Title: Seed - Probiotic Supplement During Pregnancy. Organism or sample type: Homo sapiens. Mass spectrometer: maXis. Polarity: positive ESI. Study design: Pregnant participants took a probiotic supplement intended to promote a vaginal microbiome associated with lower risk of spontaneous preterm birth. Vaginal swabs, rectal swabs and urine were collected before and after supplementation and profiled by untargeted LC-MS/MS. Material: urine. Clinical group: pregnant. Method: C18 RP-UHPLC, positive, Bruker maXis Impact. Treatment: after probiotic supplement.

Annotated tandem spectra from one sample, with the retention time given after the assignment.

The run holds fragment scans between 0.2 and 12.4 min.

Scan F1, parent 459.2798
87.0446  7 <C4H7O2+>
89.0601  100 <C4H9O2+>
90.0633  6
103.0389  4
133.0862  94 <C6H13O3+>
134.0897  8
177.1124  19 <C8H17O4+>
246.1326  2
275.1333  2
ID: Formula C20H42O11, ion [M+H]+. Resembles decaethylene glycol (OCCOCCOCCOCCOCCOCCOCCOCCOCCOCCO) but not peak for peak; possibly an isomer. (Organic oxygen compounds / Organooxygen compounds). tR 3.1 min.

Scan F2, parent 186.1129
83.0862  100 <C6H11+>
84.0893  13
128.0627  11
129.0718  9
142.0421  5
ID: Composition C9H16NO3+; not identified further. Likely class: Carboxylic acids and derivatives. Confidence 0.97. tR 2.8 min.

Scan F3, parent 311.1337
85.0282  4 <C4H5O2+>
87.0442  17 <C4H7O2+>
89.0609  8
103.0393  100 <C4H7O3+>
103.0751  11 <C5H11O2+>
104.0428  8
123.0805  10 <C8H11O+>
133.0864  10 <C6H13O3+>
151.0752  7 <C9H11O2+>
181.0189  6
199.0223  5
ID: Composition C12H23O9+; not identified further. Confidence 0.96. tR 2.3 min.

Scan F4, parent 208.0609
92.0497  3
116.0495  21
134.0599  18 <C8H8NO+ loss of C2H2O3>
144.0446  38 <C9H6NO+ loss of CH2O2 + H2O>
145.0491  4
148.0397  12 <C8H6NO2+ loss of C2H4O2>
162.0551  100 <C9H8NO2+ loss of CH2O2>
163.0574  6
ID: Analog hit: 2-oxo-1,2,3,4-tetrahydroquinoline-4-carboxylic acid | O=C1CC(C(=O)O)c2ccccc2N1 | [M+H]+ | delta +15.9949 | +O. Likely C10H9NO4, observed as [M+H]+. Probably an extra oxygen (hydroxylated or oxidized form); the site is not known. The scaffold is a hypothesis. tR 1.8 min.

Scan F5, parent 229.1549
70.0656  16 <C4H8N+>
96.0812  5 <C6H10N+>
114.0548  10 <C5H8NO2+>
114.0915  4 <C6H12NO+>
116.0707  3
124.0760  6 <C7H10NO+>
142.0865  100 <C7H12NO2+ loss of C4H9NO>
143.0898  7
170.0818  4 <C8H12NO3+ loss of C3H9N>
188.1029  2
229.1547  96 <C11H21N2O3+ precursor>
ID: Composition C11H21N2O3+; not identified further. Confidence 0.99. tR 0.3 min.

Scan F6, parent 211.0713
91.0550  5 <C7H7+>
92.0507  5
94.0657  10 <C6H8N+>
98.0606  4
104.0502  3
108.0447  10 <C6H6NO+>
109.0509  7
110.0602  3
114.0543  3
118.0654  25 <C8H8N+ loss of CH3NO4>
119.0672  5
120.0448  18 <C7H6NO+ loss of C2H5NO3>
128.0498  5
132.0435  10
136.0391  10 <C7H6NO2+ loss of C2H5NO2>
136.0754  9 <C8H10NO+ loss of CHNO3>
137.0717  7 <C7H9N2O+ loss of C2H2O3>
138.0559  9 <C7H8NO2+ loss of C2H3NO2>
139.0025  5
141.0420  7
146.0604  46
147.0600  5
150.0422  15 <C7H6N2O2+•>
165.0663  100 <C8H9N2O2+ loss of CH2O2>
166.0701  4
170.0811  12
174.0548  11
211.0708  6 <C9H11N2O4+ precursor>
ID: Ion C9H11N2O4+, likely [M+H]+ of C9H10N2O4; structure open. Likely class: Carboxylic acids and derivatives. Confidence 0.98. tR 0.5 min.
Possible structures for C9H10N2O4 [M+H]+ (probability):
- 48% 2-[(1-methyl-6-oxopyridine-3-carbonyl)amino]acetic acid, Cn1cc(C(=O)NCC(=O)O)ccc1=O
- 52% something else

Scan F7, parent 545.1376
84.0439  7 <C4H6NO+>
91.0554  9 <C7H7+>
107.0858  9 <C8H11+>
122.0274  9 <C3H8NO2S+>
130.0495  100 <C5H8NO3+>
135.1174  30 <C10H15+>
136.0764  6 <C8H10NO+>
153.1299  9
177.0324  28
177.9998  13 <C5H8NO2S2+>
181.0591  7
188.0748  7 <C8H14NO2S+>
195.0252  15
195.0860  8 <C7H15O6+>
199.0725  27 <C8H11N2O4+>
223.0211  12
231.0437  27
235.0204  7
243.0439  7
248.0923  12 <C13H14NO4+>
265.1184  16 <C13H17N2O4+>
289.0330  23
298.0525  27
317.1144  26
351.1037  7
364.0611  6 <C15H14N3O6S+>
470.1046  6 <C19H24N3O7S2+ loss of C2H5NO2>
545.1342  9 <C21H29N4O9S2+ precursor>
ID: Ion C21H29N4O9S2+, likely [M+H]+ of C21H28N4O9S2; structure open. Likely class: Carboxylic acids and derivatives. Confidence 0.96. tR 2.3 min.
Possible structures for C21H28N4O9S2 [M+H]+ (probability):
- 20% NC(CSSCC(NC(=O)CCC(NC(=O)Cc1ccccc1)C(=O)O)C(=O)NCC(=O)O)C(=O)O (in silico)
- 80% something else

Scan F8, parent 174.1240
69.0335  8 <C4H5O+>
71.0610  79 <C3H7N2+>
72.0640  5
82.0524  3
86.0606  18 <C4H8NO+ loss of C3H8N2O>
87.0446  100 <C4H7O2+ loss of C3H9N3>
88.0457  4
88.0878  7 <C3H10N3+ loss of C4H6O2>
97.0766  10 <C5H9N2+ loss of C2H7NO2>
98.0806  3
104.0701  2
114.0555  6 <C5H8NO2+ loss of C2H8N2>
125.0710  21 <C6H9N2O+ loss of CH7NO>
130.0654  3
131.0594  3
143.0820  11 <C6H11N2O2+ loss of CH5N>
174.1236  75 <C7H16N3O2+ precursor>
ID: Ion C7H16N3O2+, likely [M+H]+ of C7H15N3O2; structure open. Likely class: Carboxylic acids and derivatives. Confidence 0.99. tR 0.4 min.

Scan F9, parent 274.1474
79.0547  6 <C6H7+>
81.0705  3
91.0541  20 <C7H7+>
92.0609  2
93.0704  49 <C7H9+>
94.0734  3
95.0862  12 <C7H11+>
97.0653  13 <C6H9O+>
105.0707  11 <C8H9+>
107.0856  97 <C8H11+>
108.0903  7
109.0663  2
109.1014  14 <C8H13+>
111.0816  3
119.0858  7 <C9H11+>
122.0271  2
132.0121  2
133.1027  4
135.1170  100 <C10H15+>
136.1199  10
153.1271  9 <C10H17O+>
ID: Composition C13H24NO3S+; not identified further. Confidence 0.99. tR 2.3 min.

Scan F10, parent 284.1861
85.0287  100 <C4H5O2+>
93.0692  4 <C7H9+>
95.0858  12 <C7H11+>
115.0084  7
117.0386  7
119.0885  6
124.0809  5
126.0460  5
130.0494  6 <C5H8NO3+>
133.0356  7
137.0365  7
139.0506  14
145.0169  12
146.0404  15
159.0479  23
159.1157  6
161.0643  15
163.0280  4
168.0528  12
182.0551  5
189.0416  7
205.0906  5
207.0533  7
215.1264  8
225.1112  6
233.0709  10
251.0864  6
284.1849  9 <C15H26NO4+ precursor>
ID: Composition C15H26NO4+; not identified further. Confidence 0.93. tR 3.3 min.

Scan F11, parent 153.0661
65.0397  2
67.0417  3
78.0344  12 <C5H4N+ loss of C2H5NO2>
80.0494  9 <C5H6N+ loss of C2H3NO2>
81.0561  2
82.0650  1
92.0499  19 <C6H6N+ loss of CH3NO2>
94.0291  2
95.0128  2
95.0375  5
96.0444  5 <C5H6NO+ loss of C2H3NO>
107.0607  1
108.0445  68 <C6H6NO+ loss of CH3NO>
109.0481  5
110.0604  47 <C6H8NO+ loss of HNCO>
111.0624  4
122.0240  8 <C6H4NO2+ loss of CH5N>
126.0549  15 <C6H8NO2+ loss of HCN>
135.0553  7 <C7H7N2O+ loss of H2O>
136.0393  26 <C7H6NO2+ loss of NH3>
137.0431  2
141.0420  2
153.0662  100 <C7H9N2O2+ precursor>
ID: Composition C7H9N2O2+; not identified further. Likely class: Pyridines and derivatives. Confidence 1.00. tR 0.4 min.

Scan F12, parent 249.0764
91.0536  12 <C7H7+>
105.0706  14 <C8H9+>
115.0541  19 <C9H7+>
117.0704  25 <C9H9+>
118.0716  3
119.0861  8 <C9H11+>
121.0638  6
127.0549  6 <C10H7+>
128.0637  9
129.0710  27 <C10H9+>
130.0730  4
133.0651  5 <C9H9O+>
144.0549  5
145.0653  100 <C10H9O+>
146.0669  13
147.0800  17 <C10H11O+>
149.0610  4
155.0601  7
157.0655  23 <C11H9O+ loss of C2H4O4>
160.0507  4
161.0598  3
173.0604  28 <C11H9O2+ loss of C2H4O3>
174.0671  17 <C11H10O2+•>
175.0750  7 <C11H11O2+ loss of C2H2O3>
185.0600  48 <C12H9O2+ loss of CH2O2 + H2O>
186.0640  11
203.0699  3
213.0536  3
ID: Ion C13H13O5+, likely [M+H]+ of C13H12O5; structure open. Confidence 0.97. tR 2.8 min.

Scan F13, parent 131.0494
77.0389  74 <C6H5+ loss of C3H2O>
95.0501  14
102.0476  17 <C8H6+•>
103.0541  100 <C8H7+ loss of CO>
104.0566  10
105.0448  21
ID: Composition C9H7O+; not identified further. Confidence 1.00. tR 3.4 min.

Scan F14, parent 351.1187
130.0650  100 <C9H8N+>
131.0679  10
141.0188  6 <C6H5O4+>
144.0822  13
158.0462  15
159.0905  3
167.0709  3
170.0597  4
172.0760  24 <C11H10NO+>
173.0819  2
175.0855  6
176.0536  4
177.0536  17
179.0690  2
184.0749  4
187.0866  3
217.0975  3
235.1455  3
315.0942  2
ID: Ion C16H19N2O7+, likely [M+H]+ of C16H18N2O7; structure open. Confidence 0.92. tR 2.6 min.

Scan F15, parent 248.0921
84.0444  14 <C4H6NO+>
85.0288  100 <C4H5O2+>
86.0324  5
91.0542  17 <C7H7+>
92.0584  2
129.0770  2
130.0502  14 <C5H8NO3+>
136.0758  8 <C8H10NO+>
144.1028  6
145.1051  2
187.0972  11
246.1693  8
ID: Ion C13H14NO4+, likely [M+H]+ of C13H13NO4; structure open. Confidence 0.74. tR 2.0 min.

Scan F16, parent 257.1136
71.0494  4
80.0495  5 <C5H6N+>
82.0651  11 <C5H8N+>
84.0819  4 <C5H10N+>
85.0287  44 <C4H5O2+>
98.0605  4
99.0446  21 <C5H7O2+>
100.0227  23
108.0446  100 <C6H6NO+>
109.0508  18
112.0506  4
114.0666  57
121.0267  3
125.0709  84 <C6H9N2O+>
126.0776  25
129.0782  4
133.0539  4
144.1025  8 <C7H14NO2+>
146.0275  19
149.0237  33 <C8H5O3+>
150.0570  3
167.0825  5 <C8H11N2O2+ loss of C3H6O3>
192.0667  6 <C10H10NO3+ loss of CH7NO2>
201.0769  7 <C9H13O5+ loss of C2H4N2>
240.0865  80 <C11H14NO5+ loss of NH3>
241.0912  8
242.0894  3
257.1128  66 <C11H17N2O5+ precursor>
ID: Composition C11H17N2O5+; not identified further. Confidence 0.92. tR 0.4 min.

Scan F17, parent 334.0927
130.0654  100 <C9H8N+>
131.0685  10
141.0172  3
144.0813  4 <C10H10N+>
154.0654  2
156.0830  2
157.0529  4
157.0879  6
158.0601  5 <C10H8NO+>
168.0811  5 <C12H10N+>
169.0543  2
170.0603  26 <C11H8NO+>
170.0959  3
171.0656  3
172.0749  3
184.0758  17 <C12H10NO+>
185.0837  2
188.0705  2
196.0754  12 <C13H10NO+>
197.0793  3
212.0704  6 <C13H10NO2+>
213.0786  4
224.0708  2
252.0661  3
270.0760  3
275.1464  6
ID: Tentative composition C16H16NO7+. Confidence 0.82. tR 2.9 min.

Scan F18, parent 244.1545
83.0495  8 <C5H7O+>
85.0290  100 <C4H5O2+>
101.0595  6 <C5H9O2+>
144.0806  9
144.1030  11 <C7H14NO2+>
145.1087  4
147.9853  4
163.0110  4
165.9954  4
170.0611  5
185.0779  11
ID: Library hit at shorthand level: CAR 5:1 | C12H22NO4 | [M]+. Compound class: acylcarnitine. tR 1.8 min.

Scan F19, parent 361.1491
85.0280  3
93.0701  2
107.0856  7 <C8H11+>
109.0651  100 <C7H9O+>
110.0676  9
113.0239  4 <C5H5O3+>
121.0646  12 <C8H9O+>
121.1010  7 <C9H13+>
123.0807  13 <C8H11O+>
131.0333  2
131.0849  5 <C10H11+>
139.1100  4
141.0187  9 <C6H5O4+>
149.0956  29 <C10H13O+>
150.0989  2
159.0288  3
167.1066  17 <C10H15O2+>
185.1176  4
ID: Ion C16H25O9+, likely [M+H]+ of C16H24O9; structure open. Confidence 0.96. tR 2.5 min.

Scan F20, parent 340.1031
85.0289  11 <C4H5O2+>
95.0132  3
107.0859  3
113.0232  3
135.0810  6 <C9H11O+>
136.0770  3
141.0186  11 <C6H5O4+>
146.0603  5 <C9H8NO+>
147.0455  4
149.0477  4
153.0905  2
160.0747  6
164.0709  100 <C9H10NO2+>
165.0742  10
179.0710  3
237.1094  3
265.1078  2
ID: Ion C15H18NO8+, likely [M+H]+ of C15H17NO8; structure open. Likely class: Organooxygen compounds. Confidence 0.95. tR 2.8 min.
Possible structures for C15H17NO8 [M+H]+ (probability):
- 29% O=C1CCc2cc(OC3OC(C(=O)O)C(O)C(O)C3O)ccc2N1
- 4% C=CC(=O)Nc1ccc(OC2OC(C(=O)O)C(O)C(O)C2O)cc1
- 4% 5-Hydroxy-6-methoxyindole glucuronide, COc1cc2[nH]ccc2cc1OC1OC(C(=O)O)C(O)C(O)C1O
- 63% something else

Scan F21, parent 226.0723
91.0547  12 <C7H7+>
95.0492  4 <C6H7O+>
108.0197  6
109.0279  3
119.0483  4
123.0444  10 <C7H7O2+>
136.0134  3
136.0754  28 <C8H10NO+ loss of C2H2O4>
137.0795  3
147.0448  3
151.0159  3
151.0396  100 <C8H7O3+ loss of C2H5NO2>
152.0081  3
152.0432  6
165.0553  2
183.0469  3
ID: Ion C10H12NO5+, likely [M+H]+ of C10H11NO5; structure open. Likely class: Carboxylic acids and derivatives. Confidence 0.98. tR 1.2 min.
Possible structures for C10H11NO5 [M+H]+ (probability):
- 10% 3-Methoxy-4-hydroxyhippuric acid, COc1cc(C(=O)NCC(=O)O)ccc1O
- 90% something else

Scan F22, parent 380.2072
85.0289  57 <C4H5O2+>
117.0703  14 <C9H9+>
144.1025  10 <C7H14NO2+>
145.1015  51 <C11H13+>
146.1048  6
159.1172  7 <C12H15+>
163.0758  9 <C10H11O2+>
173.0963  18 <C12H13O+>
174.0998  3
191.1070  35 <C12H15O2+>
192.1102  5
275.1281  100 <C16H19O4+>
276.1313  15
380.2071  40 <C20H30NO6+ precursor>
ID: Composition C20H30NO6+; not identified further. Likely class: Fatty Acyls. Confidence 1.00. tR 3.5 min.
